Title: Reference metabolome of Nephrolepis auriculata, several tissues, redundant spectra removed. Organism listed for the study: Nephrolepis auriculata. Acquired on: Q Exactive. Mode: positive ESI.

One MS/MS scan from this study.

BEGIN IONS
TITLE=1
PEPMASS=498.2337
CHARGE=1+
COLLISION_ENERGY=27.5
69.034 24 C4H5O+
81.034 21 C5H5O+
85.029 28 C4H5O2+
87.008 14 C3H3O3+
95.086 9 C7H11+
96.081 20 C6H10N+
97.029 12 C5H5O2+
105.019 11 C3H5O4+
108.081 14 C7H10N+
109.029 19 C6H5O2+
109.102 13 C8H13+
127.039 27 C6H7O3+
129.128 8 C8H17O+
136.112 9 C9H14N+
137.096 9 C9H13O+
174.128 9 C12H16N+
188.143 20 C13H18N+
199.134 12 C11H19O3+
214.159 100 C15H20N+
216.175 41 C15H22N+
232.170 24 C15H22NO+
480.223 9 C24H34NO9+ (loss of H2O)
END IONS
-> Ion formula C24H36NO10+; adduct and structure open. Confidence 0.98.
